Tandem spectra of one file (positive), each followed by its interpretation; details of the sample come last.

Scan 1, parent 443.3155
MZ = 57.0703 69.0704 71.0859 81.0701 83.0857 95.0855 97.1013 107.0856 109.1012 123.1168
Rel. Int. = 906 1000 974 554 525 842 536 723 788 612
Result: Ion formula C28H43O4+; adduct and structure open. Confidence 0.99. RT = 8.2 min.
Assigned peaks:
  57.0703 C4H9+
  69.0704 C5H9+
  71.0859 C5H11+
  81.0701 C6H9+
  83.0857 C6H11+
  95.0855 C7H11+
  97.1013 C7H13+
  107.0856 C8H11+
  109.1012 C8H13+
  123.1168 C9H15+

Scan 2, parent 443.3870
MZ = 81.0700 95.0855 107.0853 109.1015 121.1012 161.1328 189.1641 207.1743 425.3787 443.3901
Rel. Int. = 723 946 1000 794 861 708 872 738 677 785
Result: Ion formula C30H51O2+; adduct and structure open. Likely class: Prenol lipids. Confidence 1.00. RT = 8.9 min.
Assigned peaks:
  81.0700 C6H9+
  95.0855 C7H11+
  107.0853 C8H11+
  109.1015 C8H13+
  121.1012 C9H13+
  161.1328 C12H17+
  189.1641 C14H21+
  207.1743 C14H23O+
  425.3787 C30H49O+ loss of H2O
  443.3901 precursor

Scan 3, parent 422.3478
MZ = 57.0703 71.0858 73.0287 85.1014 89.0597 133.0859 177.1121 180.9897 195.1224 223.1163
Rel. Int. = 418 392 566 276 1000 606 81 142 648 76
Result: Likely formula C22H44O6 ([M+NH4]+, ion C22H48NO6+). Likely class: Carboxylic acids and derivatives. Confidence 0.93. RT = 8.1 min.
Ranked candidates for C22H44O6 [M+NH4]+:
  CCCCCCCCCCCCCOCCOCCOCCOCCOC=O (in silico) 0.20
  not listed 0.80
Assigned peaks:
  57.0703 C4H9+
  71.0858 C5H11+
  73.0287 C3H5O2+
  85.1014 C6H13+
  195.1224 C8H19O5+

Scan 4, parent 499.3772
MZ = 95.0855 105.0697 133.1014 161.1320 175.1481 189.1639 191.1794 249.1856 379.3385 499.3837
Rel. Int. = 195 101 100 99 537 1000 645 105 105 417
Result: Ion formula C32H51O4+; adduct and structure open. Likely class: Prenol lipids. Confidence 1.00. RT = 8.2 min.
Assigned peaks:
  95.0855 C7H11+
  105.0697 C8H9+
  133.1014 C10H13+
  161.1320 C12H17+
  175.1481 C13H19+
  189.1639 C14H21+
  191.1794 C14H23+
  249.1856 C16H25O2+
  499.3837 precursor

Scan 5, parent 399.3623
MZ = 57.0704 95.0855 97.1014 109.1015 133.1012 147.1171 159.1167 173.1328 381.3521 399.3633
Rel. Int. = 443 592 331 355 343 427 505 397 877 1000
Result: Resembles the [M+H-H2O]+ spectrum of 7alpha-Hydroxycholesterol (CC(C)CCCC(C)C1CCC2C3C(O)C=C4CC(O)CCC4(C)C3CCC12C, m/z 385.3465); the precursor differs by +CH2. That gives C28H47O+. Probably one more CH2 (methylated form or homolog); the site is not known. The link is tentative. RT = 8.3 min.
Assigned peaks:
  57.0704 C4H9+
  95.0855 C7H11+
  97.1014 C7H13+
  109.1015 C8H13+
  133.1012 C10H13+
  147.1171 C11H15+
  159.1167 C12H15+
  173.1328 C13H17+
  381.3521 C28H45+ loss of H2O
  399.3633 precursor

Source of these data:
Acquired on: Q Exactive
Study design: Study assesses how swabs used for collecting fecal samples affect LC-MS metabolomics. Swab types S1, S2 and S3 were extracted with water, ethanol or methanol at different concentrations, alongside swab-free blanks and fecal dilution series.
Sample: run type: blank; method: C18 RP-UHPLC Q Exactive positive
Study: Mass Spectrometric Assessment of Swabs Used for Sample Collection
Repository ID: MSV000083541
